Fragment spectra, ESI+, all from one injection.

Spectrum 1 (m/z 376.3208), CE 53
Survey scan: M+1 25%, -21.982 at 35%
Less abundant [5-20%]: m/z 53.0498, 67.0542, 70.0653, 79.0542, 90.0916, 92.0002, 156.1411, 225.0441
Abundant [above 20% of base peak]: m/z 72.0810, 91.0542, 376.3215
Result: Ion C24H42NO2+, likely [M+H]+ of C24H41NO2; structure open. Likely class: Fatty Acyls. Confidence 0.90. RT = 1814 s.
Peak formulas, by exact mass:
  67.0542 C5H7+
  70.0653 C4H8N+
  72.0810 C4H10N+
  79.0542 C6H7+
  90.0916 C4H12NO+
  91.0542 C7H7+
  376.3215 C24H42NO2+ (precursor)
Ranked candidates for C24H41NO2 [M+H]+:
  CCCCCC=CCC=CCC=CCC=CCCCC(=O)OCCN(C)C (0.46)
  CCCCCCC#CC1CCCC1CC=CCCCC(=O)OCCN(C)C (0.09)
  N-(4-hydroxybutyl)icosa-5,8,11,14-tetraenamide, CCCCCC=CCC=CCC=CCC=CCCCC(=O)NCCCCO (0.08)
  not listed (0.37)

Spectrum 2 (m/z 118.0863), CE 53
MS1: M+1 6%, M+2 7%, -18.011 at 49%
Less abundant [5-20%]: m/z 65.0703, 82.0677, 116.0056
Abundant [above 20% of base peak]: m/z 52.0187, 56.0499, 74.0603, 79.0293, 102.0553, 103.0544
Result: The ion is C5H12NO2+. Confidence 0.99. RT = 1814 s.
Peak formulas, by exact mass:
  52.0187 C3H2N+ (C2H10O2 lost)
  56.0499 C3H6N+ (C2H6O2 lost)
  74.0603 C3H8NO+ (C2H4O lost)
  102.0553 C4H8NO2+ (CH4 lost)

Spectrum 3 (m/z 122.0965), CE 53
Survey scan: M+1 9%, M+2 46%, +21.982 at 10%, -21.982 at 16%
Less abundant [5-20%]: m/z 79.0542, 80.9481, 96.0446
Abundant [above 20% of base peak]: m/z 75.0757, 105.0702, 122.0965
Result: The ion is C8H12N+. Confidence 1.00. RT = 1817 s.
Peak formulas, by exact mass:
  79.0542 C6H7+ (C2H5N lost)
  105.0702 C8H9+ (NH3 lost)
  122.0965 C8H12N+ (precursor)

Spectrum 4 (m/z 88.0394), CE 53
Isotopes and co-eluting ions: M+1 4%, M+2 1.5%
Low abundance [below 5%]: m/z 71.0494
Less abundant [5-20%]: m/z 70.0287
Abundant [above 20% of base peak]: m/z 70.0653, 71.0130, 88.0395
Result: The ion is C3H6NO2+. Confidence 1.00. RT = 1820 s.
Peak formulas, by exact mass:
  70.0287 C3H4NO+ (H2O lost)
  71.0130 C3H3O2+ (NH3 lost)
  88.0395 C3H6NO2+ (precursor)

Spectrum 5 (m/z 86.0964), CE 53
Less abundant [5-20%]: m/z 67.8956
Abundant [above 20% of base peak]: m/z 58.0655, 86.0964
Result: The ion is C5H12N+. Another ion of the same compound would help confirm this. Confidence 0.98. RT = 1821 s.
Peak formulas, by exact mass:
  58.0655 C3H8N+ (C2H4 lost)
  86.0964 C5H12N+ (precursor)

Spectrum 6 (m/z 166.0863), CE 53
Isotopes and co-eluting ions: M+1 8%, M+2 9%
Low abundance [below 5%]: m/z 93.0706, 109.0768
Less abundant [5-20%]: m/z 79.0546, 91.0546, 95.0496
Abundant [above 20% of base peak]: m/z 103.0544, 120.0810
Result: Phenylalanine, C9H11NO2, [M+H]+, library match (level 2). SMILES NC(Cc1ccccc1)C(=O)O. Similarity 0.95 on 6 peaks. RT = 1823 s.
Peak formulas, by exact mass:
  79.0546 C6H7+ (C3H5NO2 lost)
  91.0546 C7H7+ benzyl/tropylium
  93.0706 C7H9+ (C2H3NO2 lost)
  95.0496 C6H7O+ (C3H5NO lost)
  103.0544 C8H7+ (CH5NO2 lost)
  120.0810 C8H10N+ phenylalanine immonium

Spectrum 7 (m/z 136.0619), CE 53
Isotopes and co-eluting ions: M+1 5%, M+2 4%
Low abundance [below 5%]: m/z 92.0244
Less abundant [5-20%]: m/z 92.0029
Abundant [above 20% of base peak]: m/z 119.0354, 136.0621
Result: The ion is C5H6N5+. Confidence 1.00. RT = 1823 s.
Peak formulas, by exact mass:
  92.0244 C4H2N3+ (CH4N2 lost)
  119.0354 C5H3N4+ (NH3 lost)
  136.0621 C5H6N5+ (precursor)

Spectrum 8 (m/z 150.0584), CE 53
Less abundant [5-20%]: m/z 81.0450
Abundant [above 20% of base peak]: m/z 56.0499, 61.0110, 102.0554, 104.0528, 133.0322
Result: C5H11NO2S, seen as [M+H]+. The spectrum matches Methionine, CSCCC(N)C(=O)O (MSI level 2). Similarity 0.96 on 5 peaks. RT = 1823 s.
Peak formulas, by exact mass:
  56.0499 C3H6N+ (C2H6O2S lost)
  61.0110 C2H5S+ (C3H7NO2 lost)
  102.0554 C4H8NO2+ (CH4S lost)
  104.0528 C4H10NS+ (CH2O2 lost)
  133.0322 C5H9O2S+ (NH3 lost)

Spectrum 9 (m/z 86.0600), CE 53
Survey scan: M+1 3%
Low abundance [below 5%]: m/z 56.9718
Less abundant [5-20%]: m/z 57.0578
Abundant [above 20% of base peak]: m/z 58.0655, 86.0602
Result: The ion is C4H8NO+. Confidence 0.99. RT = 1824 s.
Peak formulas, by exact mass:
  58.0655 C3H8N+ (CO lost)
  86.0602 C4H8NO+ (precursor)

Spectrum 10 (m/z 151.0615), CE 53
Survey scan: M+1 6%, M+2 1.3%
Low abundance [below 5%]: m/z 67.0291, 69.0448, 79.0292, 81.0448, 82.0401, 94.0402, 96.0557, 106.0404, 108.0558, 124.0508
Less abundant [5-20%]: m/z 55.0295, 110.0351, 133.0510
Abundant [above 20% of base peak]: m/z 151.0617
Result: The ion is C6H7N4O+. Confidence 1.00. RT = 1826 s.
Peak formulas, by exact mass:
  55.0295 C2H3N2+ (C4H4N2O lost)
  67.0291 C3H3N2+ (C3H4N2O lost)
  69.0448 C3H5N2+ (C3H2N2O lost)
  79.0292 C4H3N2+ (C2H4N2O lost)
  81.0448 C4H5N2+ (C2H2N2O lost)
  82.0401 C3H4N3+ (C3H3NO lost)
  94.0402 C4H4N3+ (C2H3NO lost)
  96.0557 C4H6N3+ (C2HNO lost)
  106.0404 C5H4N3+ (CH3NO lost)
  108.0558 C5H6N3+ (HNCO lost)
  110.0351 C4H4N3O+ (C2H3N lost)
  124.0508 C5H6N3O+ (HCN lost)
  133.0510 C6H5N4+ (H2O lost)
  151.0617 C6H7N4O+ (precursor)

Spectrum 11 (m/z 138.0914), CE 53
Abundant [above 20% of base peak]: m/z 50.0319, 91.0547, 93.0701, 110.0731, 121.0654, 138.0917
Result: The ion is C8H12NO+. Confidence 1.00. RT = 1827 s.
Peak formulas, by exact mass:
  91.0547 C7H7+ (CH5NO lost)
  93.0701 C7H9+ (CH3NO lost)
  121.0654 C8H9O+ (NH3 lost)
  138.0917 C8H12NO+ (precursor)

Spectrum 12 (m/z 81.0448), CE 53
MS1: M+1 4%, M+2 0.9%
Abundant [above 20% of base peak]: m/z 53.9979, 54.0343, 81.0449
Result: Ion C4H5N2+, likely [M+H]+ of C4H4N2; structure open. Confidence 0.90. RT = 1829 s.
Peak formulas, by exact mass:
  54.0343 C3H4N+ (HCN lost)
  81.0449 C4H5N2+ (precursor)
Ranked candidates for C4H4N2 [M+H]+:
  Pyrimidine, c1cncnc1 (0.30)
  Pyrazine, c1cnccn1 (0.17)
  Succinonitrile, N#CCCC#N (0.09)
  Pyridazine, c1ccnnc1 (0.08)
  cyclobut-3-ene-1,2-diimine, N=c1ccc1=N (0.06)
  not listed (0.30)

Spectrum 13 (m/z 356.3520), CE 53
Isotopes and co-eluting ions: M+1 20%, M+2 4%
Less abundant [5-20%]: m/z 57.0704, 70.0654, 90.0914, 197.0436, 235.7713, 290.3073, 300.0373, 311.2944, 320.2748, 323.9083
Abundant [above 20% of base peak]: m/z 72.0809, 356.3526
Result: Ion C22H46NO2+, likely [M+H]+ of C22H45NO2; structure open. Confidence 0.97. RT = 1830 s.
Peak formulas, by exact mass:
  57.0704 C4H9+
  70.0654 C4H8N+
  72.0809 C4H10N+
  90.0914 C4H12NO+
  311.2944 C20H39O2+ (C2H7N lost)
  356.3526 C22H46NO2+ (precursor)
Ranked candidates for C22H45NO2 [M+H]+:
  2-(dimethylamino)ethyl octadecanoate, CCCCCCCCCCCCCCCCCC(=O)OCCN(C)C (0.28)
  1-(dimethylamino)ethyl octadecanoate, CCCCCCCCCCCCCCCCCC(=O)OC(C)N(C)C (0.04)
  not listed (0.68)

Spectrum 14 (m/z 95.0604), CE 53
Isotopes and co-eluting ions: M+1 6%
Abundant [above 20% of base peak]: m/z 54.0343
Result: The ion is C5H7N2+. Confidence 1.00. RT = 1833 s.
Peak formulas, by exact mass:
  54.0343 C3H4N+ (C2H3N lost)

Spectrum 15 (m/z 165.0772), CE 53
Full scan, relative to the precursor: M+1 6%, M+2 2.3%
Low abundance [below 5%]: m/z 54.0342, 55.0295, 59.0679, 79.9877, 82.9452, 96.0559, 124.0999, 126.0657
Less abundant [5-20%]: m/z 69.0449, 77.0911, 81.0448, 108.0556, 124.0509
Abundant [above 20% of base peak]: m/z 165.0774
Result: The ion is C7H9N4O+. Likely class: Imidazopyrimidines. Confidence 1.00. RT = 1833 s.
Peak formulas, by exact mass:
  54.0342 C3H4N+
  55.0295 C2H3N2+
  69.0449 C3H5N2+ (C4H4N2O lost)
  81.0448 C4H5N2+ (C3H4N2O lost)
  96.0559 C4H6N3+ (C3H3NO lost)
  108.0556 C5H6N3+ (C2H3NO lost)
  124.0509 C5H6N3O+ (C2H3N lost)
  126.0657 C5H8N3O+ (C2HN lost)
  165.0774 C7H9N4O+ (precursor)

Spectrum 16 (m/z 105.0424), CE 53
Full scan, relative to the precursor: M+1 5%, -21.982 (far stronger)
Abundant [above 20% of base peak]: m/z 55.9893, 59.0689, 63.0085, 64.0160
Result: The ion is C4H6N2Na+. Another ion of the same compound would help confirm this. Confidence 0.98. RT = 1833 s.
Peak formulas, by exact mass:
  64.0160 C2H3NNa+ (C2H3N lost)

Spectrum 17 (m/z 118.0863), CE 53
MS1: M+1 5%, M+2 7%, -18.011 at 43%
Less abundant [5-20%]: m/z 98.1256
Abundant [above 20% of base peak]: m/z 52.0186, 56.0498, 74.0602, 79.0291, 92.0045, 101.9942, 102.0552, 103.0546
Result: The ion is C5H12NO2+. Confidence 0.99. RT = 1834 s.
Peak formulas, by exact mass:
  52.0186 C3H2N+ (C2H10O2 lost)
  56.0498 C3H6N+ (C2H6O2 lost)
  74.0602 C3H8NO+ (C2H4O lost)
  102.0552 C4H8NO2+ (CH4 lost)

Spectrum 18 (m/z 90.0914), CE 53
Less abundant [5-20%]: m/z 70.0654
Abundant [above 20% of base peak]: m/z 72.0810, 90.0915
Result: The ion is C4H12NO+. Possibly formed in the source. Confidence 1.00. RT = 1836 s.
Peak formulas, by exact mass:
  72.0810 C4H10N+ (H2O lost)
  90.0915 C4H12NO+ (precursor)

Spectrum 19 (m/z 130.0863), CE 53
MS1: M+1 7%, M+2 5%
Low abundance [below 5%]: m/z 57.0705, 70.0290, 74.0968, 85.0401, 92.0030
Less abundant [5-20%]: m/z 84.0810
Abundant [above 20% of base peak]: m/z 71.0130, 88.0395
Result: Ion C6H12NO2+, likely [M+H]+ of C6H11NO2; structure open. Confidence 0.95. RT = 1836 s.
Peak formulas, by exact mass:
  71.0130 C3H3O2+ (C3H9N lost)
  84.0810 C5H10N+ (CH2O2 lost)
  88.0395 C3H6NO2+ (C3H6 lost)
Ranked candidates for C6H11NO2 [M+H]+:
  CC(C)NC(=O)C=CO (in silico) (0.09)
  3-propoxyprop-2-enamide, CCCOC=CC(N)=O (0.03)
  3-hydroxy-N-propylprop-2-enamide, CCCNC(=O)C=CO (0.03)
  not listed (0.85)

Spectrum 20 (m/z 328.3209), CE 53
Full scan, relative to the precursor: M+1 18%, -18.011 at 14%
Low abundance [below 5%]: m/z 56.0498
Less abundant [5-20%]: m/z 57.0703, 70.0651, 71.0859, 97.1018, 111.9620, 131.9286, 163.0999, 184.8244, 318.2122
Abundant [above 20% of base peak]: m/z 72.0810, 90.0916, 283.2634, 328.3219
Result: Ion C20H42NO2+, likely [M+H]+ of C20H41NO2; structure open. Confidence 0.96. RT = 1836 s.
Peak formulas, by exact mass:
  56.0498 C3H6N+
  57.0703 C4H9+
  70.0651 C4H8N+
  71.0859 C5H11+
  72.0810 C4H10N+
  90.0916 C4H12NO+
  97.1018 C7H13+
  283.2634 C18H35O2+ (C2H7N lost)
  328.3219 C20H42NO2+ (precursor)
Ranked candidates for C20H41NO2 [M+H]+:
  2-(dimethylamino)ethyl hexadecanoate, CCCCCCCCCCCCCCCC(=O)OCCN(C)C (0.16)
  1-(dimethylamino)ethyl hexadecanoate, CCCCCCCCCCCCCCCC(=O)OC(C)N(C)C (0.09)
  not listed (0.75)

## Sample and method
Source: Mus musculus
MS platform: Thermo Q Exactive Orbitrap
Preparation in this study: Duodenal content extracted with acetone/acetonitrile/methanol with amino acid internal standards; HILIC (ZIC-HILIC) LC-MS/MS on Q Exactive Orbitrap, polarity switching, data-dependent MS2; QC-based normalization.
Time: 4 h after injection
Material: duodenum intestinal content
Treatment: vehicle (saline)
Run details: treatment group: Vehicle; sample source: Intestinal content
Study: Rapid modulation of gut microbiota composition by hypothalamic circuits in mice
